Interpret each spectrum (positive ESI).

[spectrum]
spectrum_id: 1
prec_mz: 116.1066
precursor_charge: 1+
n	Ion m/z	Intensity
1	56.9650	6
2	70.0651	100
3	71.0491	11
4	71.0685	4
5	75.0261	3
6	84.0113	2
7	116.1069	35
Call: Assigned ions: 71.0491 C4H7O+, 70.0651 C4H8N+. Composition C6H14NO+; not identified further. Retention 70 s.

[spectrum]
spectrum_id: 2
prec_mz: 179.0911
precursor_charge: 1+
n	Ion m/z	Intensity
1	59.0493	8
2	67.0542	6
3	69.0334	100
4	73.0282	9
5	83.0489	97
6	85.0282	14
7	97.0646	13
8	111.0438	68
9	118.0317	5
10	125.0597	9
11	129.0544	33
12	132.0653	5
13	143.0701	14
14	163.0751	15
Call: Assigned ions: 129.0544 C6H9O3+, 111.0438 C6H7O2+, 83.0489 C5H7O+, 69.0334 C4H5O+. Ion C7H15O5+, likely [M+H]+ of C7H14O5; structure open. Retention 96 s.

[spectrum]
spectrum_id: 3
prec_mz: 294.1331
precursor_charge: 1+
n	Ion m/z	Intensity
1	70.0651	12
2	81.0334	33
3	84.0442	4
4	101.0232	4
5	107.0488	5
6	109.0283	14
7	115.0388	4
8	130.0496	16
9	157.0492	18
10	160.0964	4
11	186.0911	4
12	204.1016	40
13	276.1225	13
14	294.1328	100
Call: Assigned ions: 276.1225 C15H18NO4+, 204.1016 C12H14NO2+, 157.0492 C7H9O4+, 130.0496 C5H8NO3+, 109.0283 C6H5O2+, 81.0334 C5H5O+. Ion C15H20NO5+, likely [M+H]+ of C15H19NO5; structure open. Retention 99 s.

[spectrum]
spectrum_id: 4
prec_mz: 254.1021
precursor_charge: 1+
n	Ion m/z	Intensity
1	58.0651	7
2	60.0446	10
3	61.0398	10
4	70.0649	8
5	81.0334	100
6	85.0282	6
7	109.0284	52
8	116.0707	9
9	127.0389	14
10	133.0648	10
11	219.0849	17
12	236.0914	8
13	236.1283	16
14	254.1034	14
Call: Assigned ions: 127.0389 C6H7O3+, 109.0284 C6H5O2+, 81.0334 C5H5O+. Composition C12H16NO5+; not identified further. Retention 100 s.

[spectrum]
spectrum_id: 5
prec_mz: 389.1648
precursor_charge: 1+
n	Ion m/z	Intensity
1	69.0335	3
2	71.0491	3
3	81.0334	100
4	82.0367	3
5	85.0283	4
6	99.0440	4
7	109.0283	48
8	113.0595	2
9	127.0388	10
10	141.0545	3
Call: Peaks explained: 127.0388 C6H7O3+, 109.0283 C6H5O2+, 99.0440 C5H7O2+, 81.0334 C5H5O+. Composition C14H29O12+; not identified further. Class: Organooxygen compounds. Retention 75 s.
Possible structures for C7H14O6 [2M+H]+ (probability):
  Quebrachitol, COC1C(O)C(O)C(O)C(O)C1O (0.30)
  something else (0.70)

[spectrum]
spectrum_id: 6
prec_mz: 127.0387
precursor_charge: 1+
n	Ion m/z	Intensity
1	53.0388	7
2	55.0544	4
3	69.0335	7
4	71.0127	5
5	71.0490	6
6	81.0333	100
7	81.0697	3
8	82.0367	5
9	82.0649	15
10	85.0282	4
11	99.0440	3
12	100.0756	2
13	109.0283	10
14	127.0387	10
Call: Fragments: 109.0283 C6H5O2+, 81.0333 C5H5O+, 71.0490 C4H7O+, 71.0127 C3H3O2+, 69.0335 C4H5O+, 53.0388 C4H5+. Composition C6H7O3+; not identified further. Retention 75 s.

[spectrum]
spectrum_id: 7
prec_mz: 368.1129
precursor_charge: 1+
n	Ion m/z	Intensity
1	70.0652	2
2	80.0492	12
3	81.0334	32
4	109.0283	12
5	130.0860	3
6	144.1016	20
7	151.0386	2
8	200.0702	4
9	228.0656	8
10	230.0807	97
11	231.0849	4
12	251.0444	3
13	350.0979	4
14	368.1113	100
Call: Assigned ions: 230.0807 C13H12NO3+, 228.0656 C13H10NO3+, 200.0702 C12H10NO2+, 109.0283 C6H5O2+, 81.0334 C5H5O+, 80.0492 C5H6N+. C20H18NO6+ fits the precursor and fragments; [M+H]+ of C20H17NO6. Structure not assigned. Retention 99 s.

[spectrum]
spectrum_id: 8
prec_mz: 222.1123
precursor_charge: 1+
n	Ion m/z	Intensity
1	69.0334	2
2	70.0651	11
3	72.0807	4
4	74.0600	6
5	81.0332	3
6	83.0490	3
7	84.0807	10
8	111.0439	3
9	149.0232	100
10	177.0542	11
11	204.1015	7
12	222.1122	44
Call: Best ion formula, uncertain: C12H16NO3+. Another ion of the same compound would help confirm this. Retention 99 s.

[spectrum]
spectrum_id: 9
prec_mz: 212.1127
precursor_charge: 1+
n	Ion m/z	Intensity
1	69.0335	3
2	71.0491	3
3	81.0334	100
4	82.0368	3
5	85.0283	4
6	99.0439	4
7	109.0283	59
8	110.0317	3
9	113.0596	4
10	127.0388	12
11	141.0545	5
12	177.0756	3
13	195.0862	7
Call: [M+NH4]+ of C7H14O6. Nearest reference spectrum Quebrachitol, COC1C(O)C(O)C(O)C(O)C1O; the fit is partial, so an isomer is as likely. Compound class: Organooxygen compounds. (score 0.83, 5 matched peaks). Retention 83 s.

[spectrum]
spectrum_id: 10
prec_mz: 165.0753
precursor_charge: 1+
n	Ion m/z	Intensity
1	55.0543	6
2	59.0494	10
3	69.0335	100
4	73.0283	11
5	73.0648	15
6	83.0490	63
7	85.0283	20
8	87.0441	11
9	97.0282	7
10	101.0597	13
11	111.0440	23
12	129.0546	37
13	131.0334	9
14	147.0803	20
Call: Main product ions: 129.0546 C6H9O3+, 83.0490 C5H7O+, 69.0335 C4H5O+. Ion C6H13O5+, likely [M+H]+ of C6H12O5; structure open. Class: Organooxygen compounds. Retention 95 s.

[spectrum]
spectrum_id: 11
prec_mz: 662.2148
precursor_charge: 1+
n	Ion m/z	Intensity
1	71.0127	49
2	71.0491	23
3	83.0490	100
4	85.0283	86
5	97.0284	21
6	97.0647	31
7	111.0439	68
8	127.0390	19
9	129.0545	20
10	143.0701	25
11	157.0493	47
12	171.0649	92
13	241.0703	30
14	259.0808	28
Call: Fragment formulas: 171.0649 C8H11O4+, 85.0283 C4H5O2+, 83.0490 C5H7O+. Ion C24H40NO20+, likely [M+NH4]+ of C24H36O20; structure open. Class: Organooxygen compounds. Retention 98 s.

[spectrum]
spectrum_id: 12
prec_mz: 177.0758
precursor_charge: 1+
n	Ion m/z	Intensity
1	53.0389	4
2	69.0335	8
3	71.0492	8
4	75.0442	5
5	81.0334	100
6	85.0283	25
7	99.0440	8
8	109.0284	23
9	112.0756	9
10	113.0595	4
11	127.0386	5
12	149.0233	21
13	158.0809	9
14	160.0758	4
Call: Fragment formulas: 85.0283 C4H5O2+, 81.0334 C5H5O+. Ion C7H13O5+, likely [M+H]+ of C7H12O5; structure open. Retention 80 s.
Possible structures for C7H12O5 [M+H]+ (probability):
  5-methoxy-7-oxabicyclo[4.1.0]heptane-2,3,4-triol, COC1C(O)C(O)C(O)C2OC12 (0.13)
  something else (0.87)

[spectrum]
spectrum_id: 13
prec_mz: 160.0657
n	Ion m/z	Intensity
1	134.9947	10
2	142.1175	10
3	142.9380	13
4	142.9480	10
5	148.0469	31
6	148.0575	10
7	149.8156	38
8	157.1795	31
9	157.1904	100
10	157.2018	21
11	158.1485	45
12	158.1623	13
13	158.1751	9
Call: No confident match or formula. Retention 89 s.

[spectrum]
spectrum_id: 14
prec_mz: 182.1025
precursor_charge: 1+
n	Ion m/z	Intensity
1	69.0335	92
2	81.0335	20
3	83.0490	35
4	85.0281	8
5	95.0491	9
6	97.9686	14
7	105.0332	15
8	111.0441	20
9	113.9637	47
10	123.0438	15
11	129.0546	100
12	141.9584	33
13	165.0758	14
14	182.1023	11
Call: Fragment formulas: 129.0546 C6H9O3+, 83.0490 C5H7O+, 69.0335 C4H5O+. Ion C6H16NO5+, likely [M+NH4]+ of C6H12O5; structure open. Retention 88 s.
Possible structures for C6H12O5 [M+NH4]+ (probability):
  1,5-anhydro-glucitol, OCC1OCC(O)C(O)C1O (0.09)
  Arabino-2-deoxyhexose, OCC1OC(O)CC(O)C1O (0.05)
  something else (0.86)

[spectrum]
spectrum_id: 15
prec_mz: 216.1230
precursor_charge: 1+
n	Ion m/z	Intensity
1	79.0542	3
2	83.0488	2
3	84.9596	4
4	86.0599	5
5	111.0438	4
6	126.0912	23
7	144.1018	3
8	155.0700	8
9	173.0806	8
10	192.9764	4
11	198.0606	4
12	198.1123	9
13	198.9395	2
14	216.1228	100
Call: Fragments: 198.1123 C10H16NO3+, 155.0700 C8H11O3+, 126.0912 C7H12NO+. Ion C10H18NO4+, likely [M+H]+ of C10H17NO4; structure open. Retention 69 s.

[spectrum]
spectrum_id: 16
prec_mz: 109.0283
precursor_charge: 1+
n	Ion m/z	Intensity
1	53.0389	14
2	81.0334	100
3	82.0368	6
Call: Main product ions: 81.0334 C5H5O+, 53.0389 C4H5+. Composition C6H5O2+; not identified further. Retention 73 s.

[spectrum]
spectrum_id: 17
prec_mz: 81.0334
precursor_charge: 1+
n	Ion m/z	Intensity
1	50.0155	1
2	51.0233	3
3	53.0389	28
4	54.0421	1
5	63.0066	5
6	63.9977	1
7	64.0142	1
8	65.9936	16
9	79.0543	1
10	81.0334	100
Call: Composition C5H5O+; not identified further. May be an in-source fragment. Retention 90 s.

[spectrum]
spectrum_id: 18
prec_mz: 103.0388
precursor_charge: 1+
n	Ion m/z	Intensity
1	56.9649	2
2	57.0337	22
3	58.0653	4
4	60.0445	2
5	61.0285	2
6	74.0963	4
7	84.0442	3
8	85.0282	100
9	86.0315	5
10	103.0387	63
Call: Fragments: 85.0282 C4H5O2+, 57.0337 C3H5O+. Ion C4H7O3+, likely [M+H]+ of C4H6O3; structure open. Retention 95 s.
Possible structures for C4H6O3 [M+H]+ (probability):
  Acetoacetic acid, CC(=O)CC(=O)O (0.26)
  Succinic acid semialdehyde, O=CCCC(=O)O (0.09)
  something else (0.65)

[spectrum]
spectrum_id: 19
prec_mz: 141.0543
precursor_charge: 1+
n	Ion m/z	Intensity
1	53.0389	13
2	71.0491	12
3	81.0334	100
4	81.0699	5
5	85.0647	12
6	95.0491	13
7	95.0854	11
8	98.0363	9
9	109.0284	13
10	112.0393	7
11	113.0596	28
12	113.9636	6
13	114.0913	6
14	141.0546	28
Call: Assigned ions: 113.0596 C6H9O2+, 81.0334 C5H5O+. Ion C7H9O3+, likely [M+H]+ of C7H8O3; structure open. Retention 91 s.

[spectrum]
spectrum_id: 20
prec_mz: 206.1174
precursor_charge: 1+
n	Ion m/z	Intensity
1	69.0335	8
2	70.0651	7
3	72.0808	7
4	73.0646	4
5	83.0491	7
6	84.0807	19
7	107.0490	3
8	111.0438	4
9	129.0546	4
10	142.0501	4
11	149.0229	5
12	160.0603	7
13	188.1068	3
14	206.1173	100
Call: Fragment formulas: 84.0807 C5H10N+, 83.0491 C5H7O+, 73.0646 C4H9O+, 72.0808 C4H10N+, 70.0651 C4H8N+, 69.0335 C4H5O+. Composition C12H16NO2+; not identified further. Retention 97 s.

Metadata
The study covers: Aspergillaceae sp., Meruliaceae sp.
MS platform: Q Exactive Plus
Extract: 50/50 methanol/water
Material: unwetted wood shavings
Project: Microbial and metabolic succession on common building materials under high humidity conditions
Keywords: metabolomics, built environment, wood
